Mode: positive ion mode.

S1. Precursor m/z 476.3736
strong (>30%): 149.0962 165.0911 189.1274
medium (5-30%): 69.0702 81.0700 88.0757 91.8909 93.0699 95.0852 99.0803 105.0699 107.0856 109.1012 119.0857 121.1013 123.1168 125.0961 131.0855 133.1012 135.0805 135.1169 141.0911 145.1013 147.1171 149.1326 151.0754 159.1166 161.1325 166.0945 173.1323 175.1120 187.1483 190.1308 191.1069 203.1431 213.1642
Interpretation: Ion formula C29H50NO4+; adduct and structure open. Class: Prenol lipids. It comes off at 5.0 min.
Peaks:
  69.0702: C5H9+
  81.0700: C6H9+
  93.0699: C7H9+
  95.0852: C7H11+
  99.0803: C6H11O+
  105.0699: C8H9+
  107.0856: C8H11+
  109.1012: C8H13+
  119.0857: C9H11+
  121.1013: C9H13+
  123.1168: C9H15+
  125.0961: C8H13O+
  131.0855: C10H11+
  133.1012: C10H13+
  135.0805: C9H11O+
  135.1169: C10H15+
  141.0911: C8H13O2+
  145.1013: C11H13+
  147.1171: C11H15+
  149.0962: C10H13O+
  149.1326: C11H17+
  151.0754: C9H11O2+
  159.1166: C12H15+
  161.1325: C12H17+
  165.0911: C10H13O2+
  173.1323: C13H17+
  175.1120: C12H15O+
  187.1483: C14H19+
  189.1274: C13H17O+
  191.1069: C12H15O2+
  203.1431: C14H19O+
  213.1642: C16H21+

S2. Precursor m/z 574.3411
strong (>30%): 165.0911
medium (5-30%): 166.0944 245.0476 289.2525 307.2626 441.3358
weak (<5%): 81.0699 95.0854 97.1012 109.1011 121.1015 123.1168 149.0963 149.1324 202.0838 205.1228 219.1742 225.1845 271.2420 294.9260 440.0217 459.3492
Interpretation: Ion C29H52NO8S+, likely [M+NH4]+ of C29H48O8S; structure open. Class: Prenol lipids. It comes off at 5.2 min.
Ranked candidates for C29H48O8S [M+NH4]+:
  Cc1c(C)c2c(c(C)c1OS(=O)(=O)O)CCC(C)(CCCC(C)CCCC(C)(O)CCCC(C)C(=O)O)O2 (in silico) 16%
  something else 84%
Peaks:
  109.1011: C8H13+
  149.1324: C11H17+
  165.0911: C10H13O2+
  245.0476: C10H13O5S+
  289.2525: C20H33O+
  307.2626: C20H35O2+

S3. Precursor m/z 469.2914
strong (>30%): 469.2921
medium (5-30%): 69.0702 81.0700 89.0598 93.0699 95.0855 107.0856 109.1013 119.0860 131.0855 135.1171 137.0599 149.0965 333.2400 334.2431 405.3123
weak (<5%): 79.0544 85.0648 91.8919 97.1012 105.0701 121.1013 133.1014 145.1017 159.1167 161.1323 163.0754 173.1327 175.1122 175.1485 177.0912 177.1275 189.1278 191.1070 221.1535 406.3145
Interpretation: Ion formula C27H42NaO5+; adduct and structure open. This ion alone may not settle the call. It comes off at 4.9 min.
Peaks:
  69.0702: C5H9+
  79.0544: C6H7+
  81.0700: C6H9+
  85.0648: C5H9O+
  93.0699: C7H9+
  95.0855: C7H11+
  97.1012: C7H13+
  105.0701: C8H9+
  107.0856: C8H11+
  109.1013: C8H13+
  119.0860: C9H11+
  121.1013: C9H13+
  131.0855: C10H11+
  133.1014: C10H13+
  135.1171: C10H15+
  137.0599: C8H9O2+
  145.1017: C11H13+
  149.0965: C10H13O+
  159.1167: C12H15+
  161.1323: C12H17+
  163.0754: C10H11O2+
  173.1327: C13H17+
  175.1122: C12H15O+
  175.1485: C13H19+
  177.0912: C11H13O2+
  177.1275: C12H17O+
  189.1278: C13H17O+
  191.1070: C12H15O2+
  221.1535: C14H21O2+
  333.2400: C19H34NaO3+
  469.2921: C27H42NaO5+ (precursor)

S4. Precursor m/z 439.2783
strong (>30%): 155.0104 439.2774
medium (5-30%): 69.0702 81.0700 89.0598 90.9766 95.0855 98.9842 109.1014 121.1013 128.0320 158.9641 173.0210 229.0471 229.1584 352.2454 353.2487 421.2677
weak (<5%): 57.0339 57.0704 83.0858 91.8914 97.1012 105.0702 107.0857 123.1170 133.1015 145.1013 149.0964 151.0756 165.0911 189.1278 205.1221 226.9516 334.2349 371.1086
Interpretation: Ion C21H40N2NaO6+, likely [M+Na]+ of C21H40N2O6; structure open. It comes off at 5.2 min.
Peaks:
  57.0339: C3H5O+
  57.0704: C4H9+
  69.0702: C5H9+
  81.0700: C6H9+
  83.0858: C6H11+
  95.0855: C7H11+
  97.1012: C7H13+
  105.0702: C8H9+
  107.0857: C8H11+
  109.1014: C8H13+
  121.1013: C9H13+
  123.1170: C9H15+
  128.0320: C3H7NNaO3+
  133.1015: C10H13+
  145.1013: C11H13+
  149.0964: C10H13O+
  151.0756: C9H11O2+
  165.0911: C10H13O2+
  189.1278: C13H17O+
  205.1221: C13H17O2+
  229.1584: C16H21O+
  334.2349: C18H33NNaO3+
  352.2454: C18H35NNaO4+
  421.2677: C21H38N2NaO5+
  439.2774: C21H40N2NaO6+ (precursor)

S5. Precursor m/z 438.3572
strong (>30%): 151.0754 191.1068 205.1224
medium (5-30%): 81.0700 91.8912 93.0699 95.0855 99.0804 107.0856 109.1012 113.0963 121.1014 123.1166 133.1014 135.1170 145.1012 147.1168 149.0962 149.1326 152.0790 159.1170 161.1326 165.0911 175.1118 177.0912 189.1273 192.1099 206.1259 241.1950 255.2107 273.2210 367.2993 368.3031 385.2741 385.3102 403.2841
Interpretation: Ion C26H48NO4+, likely [M+NH4]+ of C26H44O4; structure open. It comes off at 5.0 min.
Peaks:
  81.0700: C6H9+
  93.0699: C7H9+
  95.0855: C7H11+
  99.0804: C6H11O+
  107.0856: C8H11+
  109.1012: C8H13+
  113.0963: C7H13O+
  121.1014: C9H13+
  123.1166: C9H15+
  133.1014: C10H13+
  135.1170: C10H15+
  145.1012: C11H13+
  147.1168: C11H15+
  149.0962: C10H13O+
  149.1326: C11H17+
  151.0754: C9H11O2+
  159.1170: C12H15+
  161.1326: C12H17+
  165.0911: C10H13O2+
  175.1118: C12H15O+
  177.0912: C11H13O2+
  189.1273: C13H17O+
  191.1068: C12H15O2+
  205.1224: C13H17O2+
  367.2993: C26H39O+
  385.3102: C26H41O2+

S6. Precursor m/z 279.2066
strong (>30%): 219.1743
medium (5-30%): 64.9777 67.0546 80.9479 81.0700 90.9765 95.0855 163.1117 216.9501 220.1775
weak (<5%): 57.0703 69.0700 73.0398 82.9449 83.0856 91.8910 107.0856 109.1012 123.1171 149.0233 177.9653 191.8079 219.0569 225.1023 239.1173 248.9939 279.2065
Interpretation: Ion C16H27N2O2+, likely [M+H]+ of C16H26N2O2; structure open. It comes off at 5.2 min.
Ranked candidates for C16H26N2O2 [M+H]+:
  (3,5-ditert-butyl-4-hydroxyphenyl)methylurea, CC(C)(C)c1cc(CNC(N)=O)cc(C(C)(C)C)c1O 30%
  CN(Cc1cc(C(C)(C)C)c(O)c(C(C)(C)C)c1)N=O (in silico) 9%
  something else 61%
Peaks:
  67.0546: C5H7+
  73.0398: C2H5N2O+
  81.0700: C6H9+
  95.0855: C7H11+
  163.1117: C11H15O+
  219.1743: C15H23O+
  279.2065: C16H27N2O2+ (precursor)

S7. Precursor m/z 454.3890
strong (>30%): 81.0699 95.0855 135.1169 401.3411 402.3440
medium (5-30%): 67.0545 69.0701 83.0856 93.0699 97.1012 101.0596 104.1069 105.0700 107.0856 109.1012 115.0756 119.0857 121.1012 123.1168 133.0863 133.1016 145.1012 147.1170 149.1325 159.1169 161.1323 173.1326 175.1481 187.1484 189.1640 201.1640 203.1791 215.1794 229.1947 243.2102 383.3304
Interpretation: Ion C27H52NO4+, likely [M+NH4]+ of C27H48O4; structure open. It comes off at 4.9 min.
Peaks:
  67.0545: C5H7+
  69.0701: C5H9+
  81.0699: C6H9+
  83.0856: C6H11+
  93.0699: C7H9+
  95.0855: C7H11+
  97.1012: C7H13+
  101.0596: C5H9O2+
  105.0700: C8H9+
  107.0856: C8H11+
  109.1012: C8H13+
  115.0756: C6H11O2+
  119.0857: C9H11+
  121.1012: C9H13+
  123.1168: C9H15+
  133.1016: C10H13+
  135.1169: C10H15+
  145.1012: C11H13+
  147.1170: C11H15+
  149.1325: C11H17+
  159.1169: C12H15+
  161.1323: C12H17+
  173.1326: C13H17+
  175.1481: C13H19+
  187.1484: C14H19+
  189.1640: C14H21+
  201.1640: C15H21+
  203.1791: C15H23+
  215.1794: C16H23+
  229.1947: C17H25+
  243.2102: C18H27+
  383.3304: C27H43O+
  401.3411: C27H45O2+

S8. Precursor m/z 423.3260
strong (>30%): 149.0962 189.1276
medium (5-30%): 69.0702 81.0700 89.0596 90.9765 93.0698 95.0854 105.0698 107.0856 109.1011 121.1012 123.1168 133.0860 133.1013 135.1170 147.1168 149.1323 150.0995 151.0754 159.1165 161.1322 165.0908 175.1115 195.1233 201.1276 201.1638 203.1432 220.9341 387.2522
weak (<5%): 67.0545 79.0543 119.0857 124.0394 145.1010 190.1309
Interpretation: Ion formula C29H43O2+; adduct and structure open. It comes off at 5.0 min.
Peaks:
  67.0545: C5H7+
  69.0702: C5H9+
  79.0543: C6H7+
  81.0700: C6H9+
  93.0698: C7H9+
  95.0854: C7H11+
  105.0698: C8H9+
  107.0856: C8H11+
  109.1011: C8H13+
  119.0857: C9H11+
  121.1012: C9H13+
  123.1168: C9H15+
  133.1013: C10H13+
  135.1170: C10H15+
  145.1010: C11H13+
  147.1168: C11H15+
  149.0962: C10H13O+
  149.1323: C11H17+
  151.0754: C9H11O2+
  159.1165: C12H15+
  161.1322: C12H17+
  165.0908: C10H13O2+
  175.1115: C12H15O+
  189.1276: C13H17O+
  201.1276: C14H17O+
  201.1638: C15H21+
  203.1432: C14H19O+

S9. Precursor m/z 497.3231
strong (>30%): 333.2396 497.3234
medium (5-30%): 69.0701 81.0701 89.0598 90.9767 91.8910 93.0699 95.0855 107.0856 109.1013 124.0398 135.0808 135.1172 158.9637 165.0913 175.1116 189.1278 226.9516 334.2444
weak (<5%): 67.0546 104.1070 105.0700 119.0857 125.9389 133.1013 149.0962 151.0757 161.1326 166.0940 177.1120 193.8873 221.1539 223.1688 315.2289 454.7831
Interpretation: Ion formula C29H46NaO5+; adduct and structure open. This ion alone may not settle the call. It comes off at 5.3 min.
Peaks:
  67.0546: C5H7+
  69.0701: C5H9+
  81.0701: C6H9+
  93.0699: C7H9+
  95.0855: C7H11+
  105.0700: C8H9+
  107.0856: C8H11+
  109.1013: C8H13+
  119.0857: C9H11+
  133.1013: C10H13+
  135.0808: C9H11O+
  135.1172: C10H15+
  149.0962: C10H13O+
  151.0757: C9H11O2+
  161.1326: C12H17+
  165.0913: C10H13O2+
  175.1116: C12H15O+
  189.1278: C13H17O+
  221.1539: C14H21O2+
  223.1688: C14H23O2+
  315.2289: C19H32NaO2+
  333.2396: C19H34NaO3+
  497.3234: C29H46NaO5+ (precursor)

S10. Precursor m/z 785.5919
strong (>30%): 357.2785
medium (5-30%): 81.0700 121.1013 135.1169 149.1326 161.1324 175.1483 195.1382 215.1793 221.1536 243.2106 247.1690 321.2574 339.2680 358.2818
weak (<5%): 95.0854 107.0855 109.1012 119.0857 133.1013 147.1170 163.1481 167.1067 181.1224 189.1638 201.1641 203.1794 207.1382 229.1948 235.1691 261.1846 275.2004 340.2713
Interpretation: Ion formula C48H81O8+; adduct and structure open. It comes off at 5.0 min.
Ranked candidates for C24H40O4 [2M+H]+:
  Deoxycholic acid, CC(CCC(=O)O)C1CCC2C3CCC4CC(O)CCC4(C)C3CC(O)C12C 30%
  ChenoDeoxyCholic acid, CC(CCC(=O)O)C1CCC2C3C(O)CC4CC(O)CCC4(C)C3CCC12C 13%
  Hyodeoxycholic acid, CC(CCC(=O)O)C1CCC2C3CC(O)C4CC(O)CCC4(C)C3CCC12C 5%
  CC(CCC(=O)O)C1CCC2C3CCC4CC(O)CCC4(C)C3C(O)CC12C 4%
  1beta,3alpha-Dihydroxy-5beta-cholan-24-oic Acid, CC(CCC(=O)O)C1CCC2C3CCC4CC(O)CC(O)C4(C)C3CCC12C 3%
  something else 45%
Peaks:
  81.0700: C6H9+
  95.0854: C7H11+
  109.1012: C8H13+
  121.1013: C9H13+
  135.1169: C10H15+
  147.1170: C11H15+
  149.1326: C11H17+
  161.1324: C12H17+
  175.1483: C13H19+
  189.1638: C14H21+
  195.1382: C12H19O2+
  215.1793: C16H23+
  221.1536: C14H21O2+
  229.1948: C17H25+
  243.2106: C18H27+
  247.1690: C16H23O2+
  321.2574: C24H33+
  339.2680: C24H35O+
  357.2785: C24H37O2+

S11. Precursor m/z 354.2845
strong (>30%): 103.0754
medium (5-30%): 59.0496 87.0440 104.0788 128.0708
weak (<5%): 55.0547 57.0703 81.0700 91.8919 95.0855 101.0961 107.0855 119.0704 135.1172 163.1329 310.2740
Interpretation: Ion C17H40NO6+, likely [M+NH4]+ of C17H36O6; structure open. It comes off at 5.0 min.
Ranked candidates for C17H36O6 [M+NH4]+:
  CCCCOCCOCCOCOCCOCCOCCCC 42%
  something else 58%
Peaks:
  59.0496: C3H7O+
  87.0440: C4H7O2+
  103.0754: C5H11O2+

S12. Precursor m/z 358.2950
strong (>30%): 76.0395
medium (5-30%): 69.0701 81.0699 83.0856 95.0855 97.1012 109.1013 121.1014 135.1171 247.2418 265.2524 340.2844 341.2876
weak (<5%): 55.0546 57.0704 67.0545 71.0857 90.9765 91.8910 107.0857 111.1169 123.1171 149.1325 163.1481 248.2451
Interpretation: Ion formula C20H40NO4+; adduct and structure open. It comes off at 5.3 min.
Peaks:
  67.0545: C5H7+
  69.0701: C5H9+
  76.0395: C2H6NO2+
  81.0699: C6H9+
  83.0856: C6H11+
  95.0855: C7H11+
  97.1012: C7H13+
  109.1013: C8H13+
  121.1014: C9H13+
  135.1171: C10H15+
  247.2418: C18H31+
  265.2524: C18H33O+
  340.2844: C20H38NO3+

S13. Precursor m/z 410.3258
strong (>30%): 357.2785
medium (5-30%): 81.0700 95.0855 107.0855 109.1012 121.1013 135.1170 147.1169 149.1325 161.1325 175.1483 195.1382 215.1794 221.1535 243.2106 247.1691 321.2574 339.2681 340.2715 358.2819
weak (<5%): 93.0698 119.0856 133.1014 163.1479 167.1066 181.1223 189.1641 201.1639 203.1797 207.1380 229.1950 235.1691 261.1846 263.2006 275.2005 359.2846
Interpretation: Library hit: Deoxycholic acid; C24H40O4; [M+NH4]+; CC(CCC(=O)O)C1CCC2C3CCC4CC(O)CCC4(C)C3CC(O)C12C. Could also be ChenoDeoxyCholic acid (CC(CCC(=O)O)C1CCC2C3C(O)CC4CC(O)CCC4(C)C3CCC12C). It comes off at 5.0 min.
Peaks:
  81.0700: C6H9+
  93.0698: C7H9+
  95.0855: C7H11+
  107.0855: C8H11+
  109.1012: C8H13+
  119.0856: C9H11+
  121.1013: C9H13+
  133.1014: C10H13+
  135.1170: C10H15+
  147.1169: C11H15+
  149.1325: C11H17+
  161.1325: C12H17+
  163.1479: C12H19+
  175.1483: C13H19+
  181.1223: C11H17O2+
  189.1641: C14H21+
  195.1382: C12H19O2+
  201.1639: C15H21+
  215.1794: C16H23+
  221.1535: C14H21O2+
  321.2574: C24H33+
  339.2681: C24H35O+
  357.2785: C24H37O2+

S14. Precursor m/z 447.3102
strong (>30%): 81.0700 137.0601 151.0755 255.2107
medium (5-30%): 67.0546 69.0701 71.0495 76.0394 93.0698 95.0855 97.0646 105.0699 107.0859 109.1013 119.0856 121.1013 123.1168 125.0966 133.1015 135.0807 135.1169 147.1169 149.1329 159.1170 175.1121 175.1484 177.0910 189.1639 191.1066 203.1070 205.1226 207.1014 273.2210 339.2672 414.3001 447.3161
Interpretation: Ion formula C27H43O5+; adduct and structure open. It comes off at 4.9 min.
Peaks:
  67.0546: C5H7+
  69.0701: C5H9+
  71.0495: C4H7O+
  81.0700: C6H9+
  93.0698: C7H9+
  95.0855: C7H11+
  97.0646: C6H9O+
  105.0699: C8H9+
  107.0859: C8H11+
  109.1013: C8H13+
  119.0856: C9H11+
  121.1013: C9H13+
  123.1168: C9H15+
  125.0966: C8H13O+
  133.1015: C10H13+
  135.0807: C9H11O+
  135.1169: C10H15+
  137.0601: C8H9O2+
  147.1169: C11H15+
  149.1329: C11H17+
  151.0755: C9H11O2+
  159.1170: C12H15+
  175.1121: C12H15O+
  175.1484: C13H19+
  177.0910: C11H13O2+
  189.1639: C14H21+
  191.1066: C12H15O2+
  203.1070: C13H15O2+
  205.1226: C13H17O2+
  207.1014: C12H15O3+
  255.2107: C19H27+
  273.2210: C19H29O+
  339.2672: C24H35O+

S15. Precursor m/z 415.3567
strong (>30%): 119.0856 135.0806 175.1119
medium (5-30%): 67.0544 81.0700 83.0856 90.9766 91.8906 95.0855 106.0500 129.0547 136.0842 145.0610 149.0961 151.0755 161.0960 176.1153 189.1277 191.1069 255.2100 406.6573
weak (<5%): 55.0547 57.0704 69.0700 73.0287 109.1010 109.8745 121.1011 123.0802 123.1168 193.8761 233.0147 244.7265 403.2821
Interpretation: Ion formula C28H47O2+; adduct and structure open. It comes off at 5.2 min.
Peaks:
  55.0547: C4H7+
  57.0704: C4H9+
  67.0544: C5H7+
  81.0700: C6H9+
  83.0856: C6H11+
  95.0855: C7H11+
  109.1010: C8H13+
  119.0856: C9H11+
  121.1011: C9H13+
  123.0802: C8H11O+
  123.1168: C9H15+
  135.0806: C9H11O+
  149.0961: C10H13O+
  151.0755: C9H11O2+
  161.0960: C11H13O+
  175.1119: C12H15O+
  189.1277: C13H17O+
  191.1069: C12H15O2+
  255.2100: C19H27+

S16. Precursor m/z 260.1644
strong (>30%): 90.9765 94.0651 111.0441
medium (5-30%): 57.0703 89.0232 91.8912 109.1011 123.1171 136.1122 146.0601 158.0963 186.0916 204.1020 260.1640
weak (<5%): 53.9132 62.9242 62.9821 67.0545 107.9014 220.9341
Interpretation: Ion formula C16H22NO2+; adduct and structure open. It comes off at 5.2 min.
Peaks:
  57.0703: C4H9+
  67.0545: C5H7+
  94.0651: C6H8N+
  109.1011: C8H13+
  111.0441: C6H7O2+
  123.1171: C9H15+
  136.1122: C9H14N+
  146.0601: C9H8NO+
  158.0963: C11H12N+
  186.0916: C12H12NO+
  204.1020: C12H14NO2+
  260.1640: C16H22NO2+ (precursor)

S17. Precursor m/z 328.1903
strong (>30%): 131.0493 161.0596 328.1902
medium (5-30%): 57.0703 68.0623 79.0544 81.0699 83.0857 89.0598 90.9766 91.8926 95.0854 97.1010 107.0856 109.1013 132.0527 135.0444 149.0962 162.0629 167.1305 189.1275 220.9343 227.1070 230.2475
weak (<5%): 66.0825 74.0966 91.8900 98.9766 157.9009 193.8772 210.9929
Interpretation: Ion formula C20H26NO3+; adduct and structure open. It comes off at 5.2 min.
Peaks:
  57.0703: C4H9+
  74.0966: C4H12N+
  79.0544: C6H7+
  81.0699: C6H9+
  83.0857: C6H11+
  95.0854: C7H11+
  97.1010: C7H13+
  107.0856: C8H11+
  109.1013: C8H13+
  131.0493: C9H7O+
  135.0444: C8H7O2+
  149.0962: C10H13O+
  161.0596: C10H9O2+
  189.1275: C13H17O+
  227.1070: C15H15O2+
  328.1902: C20H26NO3+ (precursor)

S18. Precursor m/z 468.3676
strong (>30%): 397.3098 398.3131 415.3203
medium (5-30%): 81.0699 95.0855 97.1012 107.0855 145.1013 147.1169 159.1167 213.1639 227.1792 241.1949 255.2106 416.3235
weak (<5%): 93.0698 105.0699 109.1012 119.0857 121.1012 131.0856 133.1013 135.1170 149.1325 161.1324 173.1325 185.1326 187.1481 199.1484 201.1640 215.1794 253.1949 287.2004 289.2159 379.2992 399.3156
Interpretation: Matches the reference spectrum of trihydroxycholestanoic acid. Formula C27H46O5, ion [M+NH4]+, structure CC(CCCC(C)C1CCC2C3C(O)CC4CC(O)CCC4(C)C3CC(O)C12C)C(=O)O. It comes off at 5.0 min.
Peaks:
  81.0699: C6H9+
  93.0698: C7H9+
  95.0855: C7H11+
  97.1012: C7H13+
  105.0699: C8H9+
  107.0855: C8H11+
  109.1012: C8H13+
  119.0857: C9H11+
  121.1012: C9H13+
  131.0856: C10H11+
  133.1013: C10H13+
  135.1170: C10H15+
  145.1013: C11H13+
  147.1169: C11H15+
  159.1167: C12H15+
  161.1324: C12H17+
  173.1325: C13H17+
  185.1326: C14H17+
  187.1481: C14H19+
  199.1484: C15H19+
  201.1640: C15H21+
  213.1639: C16H21+
  215.1794: C16H23+
  227.1792: C17H23+
  241.1949: C18H25+
  253.1949: C19H25+
  255.2106: C19H27+
  379.2992: C27H39O+
  397.3098: C27H41O2+
  415.3203: C27H43O3+

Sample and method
Source: Homo sapiens
Instrument: Q Exactive
Study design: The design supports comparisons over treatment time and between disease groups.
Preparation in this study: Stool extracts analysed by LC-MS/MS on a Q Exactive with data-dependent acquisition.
Material: feces
Time: week 4
Clinical group: Crohn's disease
Project: Untargeted Metabolomics Samples UCSD
